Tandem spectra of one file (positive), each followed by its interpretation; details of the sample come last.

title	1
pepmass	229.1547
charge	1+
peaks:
70.0659/0.212(C4H8N+) 85.0402/0.115(C3H5N2O+) 86.0436/0.044 86.0970/0.645(C5H12N+) 113.0349/0.036 113.1076/0.074(C6H13N2+) 114.1111/0.094 116.0709/1.000(C5H10NO2+) 141.1023/0.219(C7H13N2O+ (loss of C4H8O2)) 142.1060/0.407
169.0973/0.039 170.1008/0.127 212.1112/0.733 229.1538/0.089(C11H21N2O3+ precursor)
//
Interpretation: Likely formula C11H20N2O3 ([M+H]+, ion C11H21N2O3+). Class: Carboxylic acids and derivatives. Confidence 0.94. RT = 7.3 min

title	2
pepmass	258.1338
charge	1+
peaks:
81.0705/0.073(C6H9+) 94.0656/0.113(C6H8N+) 98.0968/0.143(C6H12N+) 119.0494/0.081(C8H7O+) 122.0603/0.108(C7H8NO+) 135.0679/0.065 136.0758/0.097(C8H10NO+) 138.0551/0.105(C7H8NO2+) 150.1278/0.167(C10H16N+) 161.0962/0.104(C11H13O+ (loss of CH7NO4))
178.1227/1.000(C11H16NO+ (loss of CH4O4)) 196.1333/0.629(C11H18NO2+ (loss of CH2O3)) 222.1128/0.083(C12H16NO3+ (loss of 2 H2O)) 240.1239/0.192(C12H18NO4+ (loss of H2O))
//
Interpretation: Likely formula C12H19NO5 ([M+H]+, ion C12H20NO5+). Confidence 0.86. RT = 7.3 min

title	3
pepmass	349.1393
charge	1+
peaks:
95.0496/0.107(C6H7O+) 111.0443/0.065(C6H7O2+) 173.0711/0.041(C10H9N2O+) 191.0815/0.282(C10H11N2O2+) 203.0812/0.087(C11H11N2O2+) 241.0970/0.088(C14H13N2O2+) 249.0862/0.046 251.1025/0.041(C12H15N2O4+ (loss of C5H6O2)) 269.0918/0.205(C15H13N2O3+ (loss of C2H8O3)) 271.1075/0.051(C15H15N2O3+ (loss of C2H6O3))
283.1076/0.266(C16H15N2O3+ (loss of CH6O3)) 313.1181/0.136(C17H17N2O4+ (loss of 2 H2O)) 331.1286/1.000(C17H19N2O5+ (loss of H2O)) 349.1393/0.518(C17H21N2O6+ precursor)
//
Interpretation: Likely formula C17H20N2O6 ([M+H]+, ion C17H21N2O6+). Confidence 0.94. RT = 7.5 min

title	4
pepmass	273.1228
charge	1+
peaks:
70.0658/0.051(C4H8N+) 121.0651/0.080(C8H9O+) 130.0650/0.058(C9H8N+) 136.0620/0.148 145.0758/0.063(C9H9N2+) 163.0871/0.050(C9H11N2O+) 195.0916/0.086(C13H11N2+ (loss of C2H6O3)) 209.1074/0.108(C14H13N2+ (loss of CH2O2 + H2O)) 213.1021/0.094(C13H13N2O+ (loss of C2H4O2)) 225.1023/0.048(C14H13N2O+ (loss of CH4O2))
227.1175/0.095(C14H15N2O+ (loss of CH2O2)) 237.1022/0.076(C15H13N2O+ (loss of 2 H2O)) 255.1127/0.609(C15H15N2O2+ (loss of H2O)) 273.1241/1.000(C15H17N2O3+ precursor)
//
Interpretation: Best ion formula, uncertain: C15H17N2O3+. Confidence 0.60. RT = 7.5 min

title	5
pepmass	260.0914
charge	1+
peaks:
81.0341/0.050(C5H5O+) 148.0393/0.043(C8H6NO2+) 171.0678/0.072 172.0756/0.116(C11H10NO+ (loss of C3H4O3)) 186.0912/0.097(C12H12NO+ (loss of C2H2O3)) 187.1229/0.057 199.0624/0.095 200.0703/0.076(C12H10NO2+ (loss of C2H4O2)) 214.0861/0.500(C13H12NO2+ (loss of CH2O2)) 215.1176/0.084
242.0809/1.000(C14H12NO3+ (loss of H2O)) 242.1287/0.172 243.1126/0.057 260.0918/0.190(C14H14NO4+ precursor)
//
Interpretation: Likely formula C14H13NO4 ([M+H]+, ion C14H14NO4+). Confidence 0.92. RT = 7.6 min

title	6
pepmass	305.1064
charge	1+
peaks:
81.0453/0.436(C4H5N2+) 110.0716/0.031(C5H8N3+) 122.0714/0.532(C6H8N3+) 123.0792/0.357(C6H9N3+•) 124.0870/0.226(C6H10N3+) 138.0372/0.109(C7H8NS+) 153.0545/0.033 156.0477/0.060(C7H10NOS+) 161.0710/0.032(C9H9N2O+) 179.0814/0.036(C9H11N2O2+)
234.0690/0.032(C11H12N3OS+ (loss of C3H5NO)) 260.0850/0.066(C13H14N3OS+ (loss of CH3NO)) 277.1115/0.409(C13H17N4OS+ (loss of CO)) 305.1066/1.000(C14H17N4O2S+ precursor)
//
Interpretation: Best ion formula, uncertain: C14H17N4O2S+. Confidence 0.77. RT = 7.6 min

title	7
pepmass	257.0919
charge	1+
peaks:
81.0705/0.121(C6H9+) 84.0813/0.075 102.0917/0.372 123.1170/0.177 145.0495/0.053 163.0865/0.305 193.0760/0.293(C13H9N2+ (loss of CH2O2 + H2O)) 193.1384/0.121 202.1073/0.090 213.1022/0.056(C13H13N2O+ (loss of CO2))
221.0709/1.000(C14H9N2O+ (loss of 2 H2O)) 239.0809/0.136 239.1193/0.040 257.0919/0.922(C14H13N2O3+ precursor)
//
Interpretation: Best ion formula, uncertain: C14H13N2O3+. Confidence 0.65. RT = 7.6 min

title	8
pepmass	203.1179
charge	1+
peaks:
80.0500/0.070(C5H6N+) 83.0609/0.085(C4H7N2+) 107.0607/0.224(C6H7N2+ (loss of C6H8O)) 109.0763/0.241(C6H9N2+ (loss of C6H6O)) 121.0650/0.134(C8H9O+ (loss of C4H6N2)) 125.0711/0.482(C6H9N2O+ (loss of C6H6)) 130.0652/0.099(C9H8N+ (loss of C3H7NO)) 147.1170/0.033(C11H15+ (loss of CN2O)) 153.0658/0.171 158.0600/0.253(C10H8NO+ (loss of C2H7N))
161.0708/0.061(C9H9N2O+ (loss of C3H6)) 175.0859/0.054 185.1073/0.121(C12H13N2+ (loss of H2O)) 203.1180/1.000(C12H15N2O+ precursor)
//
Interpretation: Best ion formula, uncertain: C12H15N2O+. Confidence 0.78. RT = 7.6 min

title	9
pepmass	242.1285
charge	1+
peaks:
84.0813/0.177(C5H10N+) 86.0970/0.600 95.0609/0.074(C5H7N2+) 118.0653/0.045(C8H8N+) 121.0652/0.117(C8H9O+) 123.0919/0.059(C7H11N2+) 132.0807/0.073(C9H10N+) 135.0917/1.000(C8H11N2+) 136.0995/0.646(C8H12N2+•) 160.0757/0.420(C10H10NO+ (loss of C4H6N2))
165.1020/0.046(C9H13N2O+ (loss of C5H3N)) 183.0909/0.042 225.1039/0.091 226.0882/0.061
//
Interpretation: Formula only (level 4): C14H15N3O, [M+H]+. RT = 7.7 min

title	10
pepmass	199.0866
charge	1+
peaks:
103.0546/0.040(C8H7+ (loss of C4H4N2O)) 113.0348/0.035 117.0701/0.051(C9H9+ (loss of C3H2N2O)) 129.0699/0.026(C10H9+ (loss of C2H2N2O)) 143.0729/0.050(C10H9N+•) 144.0807/0.160(C10H10N+ (loss of C2HNO)) 145.0647/0.021(C10H9O+ (loss of C2H2N2)) 153.0658/0.026 153.1020/0.014 154.0650/0.029(C11H8N+ (loss of CH3NO))
169.0759/0.075(C11H9N2+ (loss of CH2O)) 171.0916/0.326(C11H11N2+ (loss of CO)) 172.0755/0.131(C11H10NO+ (loss of HCN)) 199.0865/1.000(C12H11N2O+ precursor)
//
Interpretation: The ion is C12H11N2O+. Confidence 1.00. RT = 7.7 min

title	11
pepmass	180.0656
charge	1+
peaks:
70.0658/0.104 106.0655/0.046(C7H8N+ (loss of C2H2O3)) 109.0526/0.034 110.0604/0.063(C6H8NO+ (loss of C3H2O2)) 120.0809/0.032 121.0650/0.086(C8H9O+ (loss of CHNO2)) 134.0601/0.076(C8H8NO+ (loss of CH2O2)) 138.0551/0.169(C7H8NO2+ (loss of C2H2O)) 138.0912/0.044 148.0757/0.035
152.0706/0.076(C8H10NO2+ (loss of CO)) 162.0548/0.387(C9H8NO2+ (loss of H2O)) 162.0907/0.042 180.0654/1.000(C9H10NO3+ precursor)
//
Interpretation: Likely formula C9H9NO3 ([M+H]+, ion C9H10NO3+). Confidence 0.84. RT = 7.7 min.
Ranked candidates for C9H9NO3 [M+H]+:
- N-(3,4-dihydroxyphenyl)prop-2-enamide, C=CC(=O)Nc1ccc(O)c(O)c1: 0.07
- N-(4-hydroxyphenyl)-2-oxopropanamide, CC(=O)C(=O)Nc1ccc(O)cc1: 0.07
- Adrenochrome, CN1CC(O)C2=CC(=O)C(=O)C=C21: 0.05
- not listed: 0.81

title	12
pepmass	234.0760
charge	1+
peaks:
81.0341/0.021(C5H5O+) 109.0287/0.018(C6H5O2+) 118.0653/0.018(C8H8N+) 126.0551/0.023(C6H8NO2+) 136.0395/0.018(C7H6NO2+ (loss of C5H6O2)) 136.0618/0.054 146.0600/0.126(C9H8NO+ (loss of C3H4O3)) 160.0756/0.073(C10H10NO+ (loss of C2H2O3)) 174.0549/0.048(C10H8NO2+ (loss of C2H4O2)) 188.0705/0.158(C11H10NO2+ (loss of CH2O2))
191.0574/0.018(C10H9NO3+•) 206.0809/0.039(C11H12NO3+ (loss of CO)) 216.0653/0.137(C12H10NO3+ (loss of H2O)) 234.0759/1.000(C12H12NO4+ precursor)
//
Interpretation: Likely formula C12H11NO4 ([M+H]+, ion C12H12NO4+). Confidence 0.84. RT = 7.7 min.
Ranked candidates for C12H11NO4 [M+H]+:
- 5-(3,5-dihydroxyanilino)benzene-1,3-diol, Oc1cc(O)cc(Nc2cc(O)cc(O)c2)c1: 0.07
- Cc1occc1C(=O)Nc1ccc(O)c(O)c1 (in silico): 0.04
- not listed: 0.89

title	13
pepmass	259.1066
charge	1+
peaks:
70.0658/0.040(C4H8N+) 121.0650/0.040(C8H9O+) 182.0839/0.245(C12H10N2+•) 185.1068/0.041(C12H13N2+ (loss of C2H2O3)) 195.0917/0.224(C13H11N2+ (loss of CH2O2 + H2O)) 198.0784/0.050(C12H10N2O+•) 211.0865/0.479(C13H11N2O+ (loss of CH4O2)) 213.1019/0.102(C13H13N2O+ (loss of CH2O2)) 218.0781/0.029 223.0864/0.085(C14H11N2O+ (loss of 2 H2O))
231.1125/0.039(C13H15N2O2+ (loss of CO)) 241.0970/0.319(C14H13N2O2+ (loss of H2O)) 241.1314/0.033 259.1079/1.000(C14H15N2O3+ precursor)
//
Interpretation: Likely formula C14H14N2O3 ([M+H]+, ion C14H15N2O3+). Confidence 0.94. RT = 7.7 min.
Ranked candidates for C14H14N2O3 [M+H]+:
- OCC(O)C(O)c1nccc2c1[nH]c1ccccc12 (in silico): 0.12
- Pyridindolol, OCc1cc2c([nH]c3ccccc32)c(C(O)CO)n1: 0.07
- OCc1cnc(C(O)CO)c2[nH]c3ccccc3c12 (in silico): 0.04
- not listed: 0.77

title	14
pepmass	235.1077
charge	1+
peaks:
91.0547/0.121(C7H7+) 93.0704/0.106(C7H9+) 95.0496/0.148(C6H7O+) 107.0495/0.770(C7H7O+) 121.0650/0.279(C8H9O+) 122.0840/0.135(C7H10N2+•) 130.0653/0.199(C9H8N+) 136.0759/0.158(C8H10NO+ (loss of C4H5NO2)) 146.0600/0.205(C9H8NO+ (loss of C3H7NO2)) 158.0600/1.000(C10H8NO+ (loss of C2H7NO2))
175.0866/0.089(C10H11N2O+ (loss of C2H4O2)) 217.0978/0.125(C12H13N2O2+ (loss of H2O)) 217.1341/0.259 235.1092/0.161(C12H15N2O3+ precursor)
//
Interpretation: Likely formula C12H14N2O3 ([M+H]+, ion C12H15N2O3+). Confidence 0.84. RT = 7.8 min

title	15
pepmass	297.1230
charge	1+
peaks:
70.0659/0.083(C4H8N+) 81.0341/0.056(C5H5O+) 84.0814/0.049(C5H10N+) 122.0715/0.050 123.0794/0.072 132.0445/0.043(C8H6NO+) 136.0760/0.052(C8H10NO+) 164.0706/0.108(C9H10NO2+) 173.0712/0.035(C10H9N2O+) 173.1073/0.032(C11H13N2+)
201.1023/0.442(C12H13N2O+ (loss of C5H4O2)) 214.0501/0.030(C12H8NO3+ (loss of C5H9N)) 251.1175/0.035(C16H15N2O+ (loss of CH2O2)) 297.1228/1.000(C17H17N2O3+ precursor)
//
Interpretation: Best ion formula, uncertain: C17H17N2O3+. Confidence 0.73. RT = 7.8 min

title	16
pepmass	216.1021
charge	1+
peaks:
120.0445/0.031 143.0854/0.033 153.0697/0.062(C12H9+ (loss of CH5NO2)) 170.0963/0.255(C12H12N+ (loss of CH2O2)) 170.1544/0.034 180.0807/0.043(C13H10N+ (loss of 2 H2O)) 183.0678/0.108(C12H9NO+•) 198.0913/1.000(C13H12NO+ (loss of H2O)) 216.0996/0.434
//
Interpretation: Likely formula C13H13NO2 ([M+H]+, ion C13H14NO2+). Confidence 0.95. RT = 7.9 min

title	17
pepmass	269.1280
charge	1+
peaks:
120.0810/0.172(C8H10N+) 121.0650/0.239(C8H9O+) 131.0604/0.129(C8H7N2+) 136.0618/0.090 137.0662/0.065 145.0759/0.046(C9H9N2+) 149.0711/0.038(C8H9N2O+) 179.0814/0.037(C9H11N2O2+ (loss of C7H6)) 208.0994/0.041 209.1077/0.073(C14H13N2+ (loss of C2H4O2))
210.1318/0.094 224.0903/0.099 251.1178/0.452(C16H15N2O+ (loss of H2O)) 269.1281/1.000(C16H17N2O2+ precursor)
//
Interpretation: Ion C16H17N2O2+; neutral C16H16N2O2, RDBE 10; structure open. RT = 7.9 min

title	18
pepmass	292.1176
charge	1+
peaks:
91.0547/1.000(C7H7+) 120.0445/0.101(C7H6NO+) 121.0523/0.080 132.0808/0.344(C9H10N+) 164.0705/0.068(C9H10NO2+) 166.0498/0.142(C8H8NO3+) 183.0527/0.071 195.0804/0.089(C14H11O+ (loss of CH7NO4)) 198.0912/0.149(C13H12NO+ (loss of C2H6O4)) 210.0912/0.109(C14H12NO+ (loss of CH6O4))
212.1068/0.446(C14H14NO+ (loss of CH4O4)) 230.1174/0.204(C14H16NO2+ (loss of CH2O3)) 256.0966/0.444(C15H14NO3+ (loss of 2 H2O)) 274.1070/0.064(C15H16NO4+ (loss of H2O))
//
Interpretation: Likely formula C15H17NO5 ([M+H]+, ion C15H18NO5+). Confidence 0.95. RT = 7.9 min

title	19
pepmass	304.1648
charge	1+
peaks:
70.0658/0.135(C4H8N+) 72.0814/0.949(C4H10N+) 132.0809/0.048(C9H10N+) 136.0617/0.126 144.0809/0.066(C10H10N+) 146.0600/0.301(C9H8NO+) 159.0917/0.064(C10H11N2+) 162.0575/0.073 164.0706/0.047 188.0706/1.000(C11H10NO2+)
196.0956/0.055 205.0971/0.676(C11H13N2O2+ (loss of C5H9NO)) 259.1438/0.106 286.1292/0.082
//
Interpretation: Tentative: Val-trp (C16H21N3O3, [M+H]+), CC(C)C(N)C(=O)NC(Cc1c[nH]c2ccccc12)C(=O)O, or a close isomer. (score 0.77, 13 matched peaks). RT = 7.9 min

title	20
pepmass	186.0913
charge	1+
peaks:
91.0547/0.115(C7H7+ (loss of C5H5NO)) 105.0702/1.000(C8H9+ (loss of C4H3NO)) 106.0735/0.569 109.0526/0.384(C6H7NO+•) 118.0654/0.413(C8H8N+ (loss of C4H4O)) 132.0809/0.097(C9H10N+ (loss of C3H2O)) 140.0164/0.096 144.0807/0.136(C10H10N+ (loss of C2H2O)) 146.0600/0.602(C9H8NO+ (loss of C3H4)) 159.1000/0.132
160.0756/0.321(C10H10NO+ (loss of C2H2)) 165.0213/0.299 170.0639/0.126 171.0998/0.209
//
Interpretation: Likely formula C12H11NO ([M+H]+, ion C12H12NO+). Confidence 0.97. RT = 8.0 min

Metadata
Acquired on: Q Exactive
This injection: extract: methanol; run type: medium control; medium: YMS
Data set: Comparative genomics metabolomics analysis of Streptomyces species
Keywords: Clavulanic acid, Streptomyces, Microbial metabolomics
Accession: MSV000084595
